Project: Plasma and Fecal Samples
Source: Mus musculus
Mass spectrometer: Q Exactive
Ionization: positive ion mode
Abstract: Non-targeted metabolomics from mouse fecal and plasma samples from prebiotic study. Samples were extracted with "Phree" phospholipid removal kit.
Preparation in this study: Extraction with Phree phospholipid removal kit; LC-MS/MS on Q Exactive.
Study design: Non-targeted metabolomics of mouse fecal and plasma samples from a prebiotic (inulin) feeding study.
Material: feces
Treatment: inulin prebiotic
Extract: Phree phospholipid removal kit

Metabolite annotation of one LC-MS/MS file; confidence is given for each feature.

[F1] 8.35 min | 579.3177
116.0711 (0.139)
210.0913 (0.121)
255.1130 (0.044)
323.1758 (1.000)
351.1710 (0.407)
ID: Not annotated.

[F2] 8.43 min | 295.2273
79.0550 (0.232) [C6H7+]
81.0706 (0.478) [C6H9+]
83.0860 (0.266) [C6H11+]
90.9772 (0.877)
91.0549 (0.161) [C7H7+]
93.0705 (0.393) [C7H9+]
95.0862 (0.465) [C7H11+]
97.1019 (0.224) [C7H13+]
99.0809 (0.241) [C6H11O+]
105.0702 (0.178) [C8H9+]
107.0860 (0.379) [C8H11+]
109.1016 (0.326) [C8H13+]
111.0810 (0.165) [C7H11O+]
119.0862 (0.184) [C9H11+]
121.1018 (0.332) [C9H13+]
125.0963 (0.240) [C8H13O+]
133.1014 (0.303) [C10H13+]
135.1169 (0.267) [C10H15+]
147.1168 (0.183) [C11H15+]
151.1117 (0.321) [C10H15O+]
158.9643 (0.382)
161.1323 (0.202) [C12H17+]
163.1119 (0.161) [C11H15O+]
259.2057 (0.183) [C18H27O+ (2 H2O lost)]
263.1650 (0.492)
277.2166 (1.000) [C18H29O2+ (H2O lost)]
277.2616 (0.224)
295.2263 (0.783) [C18H31O3+ precursor]
ID: Ion formula C18H31O3+; adduct and structure open. (p = 1.00)

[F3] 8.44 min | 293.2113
79.0549 (0.068) [C6H7+]
81.0706 (0.230) [C6H9+]
91.0547 (0.067) [C7H7+]
93.0705 (0.162) [C7H9+]
95.0497 (0.143) [C6H7O+]
95.0861 (0.212) [C7H11+]
105.0705 (0.103) [C8H9+]
107.0861 (0.138) [C8H11+]
109.0652 (0.068) [C7H9O+]
109.1017 (0.112) [C8H13+]
119.0860 (0.072) [C9H11+]
121.1017 (0.081) [C9H13+]
123.0807 (0.085) [C8H11O+]
131.0858 (0.117) [C10H11+]
133.1013 (0.102) [C10H13+]
135.0806 (0.065) [C9H11O+]
145.1015 (0.112) [C11H13+]
147.1169 (0.080) [C11H15+]
149.0964 (0.137) [C10H13O+]
151.1120 (0.284) [C10H15O+]
159.1169 (0.115) [C12H15+]
163.1117 (0.083) [C11H15O+]
173.1328 (0.094) [C13H17+]
201.1277 (0.072)
247.2061 (0.064) [C17H27O+ (CH2O2 lost)]
257.1900 (0.147) [C18H25O+ (2 H2O lost)]
275.2008 (1.000) [C18H27O2+ (H2O lost)]
293.2111 (0.942) [C18H29O3+ precursor]
ID: Ion C18H29O3+, likely [M+H]+ of C18H28O3; structure open. (p = 0.84).
Structure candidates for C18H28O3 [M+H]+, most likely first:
FA 18:4+1O, CCC=CCC1C(=O)C=CC1CCCCCCCC(=O)O (20%)
8-[5-[(E)-hex-1-enyl]furan-2-yl]octanoic acid, CCCCC=Cc1ccc(CCCCCCCC(=O)O)o1 (4%)
10-OPDA, CCC=CCC1C=CC(=O)C1CCCCCCCC(=O)O (3%)
not listed (73%)
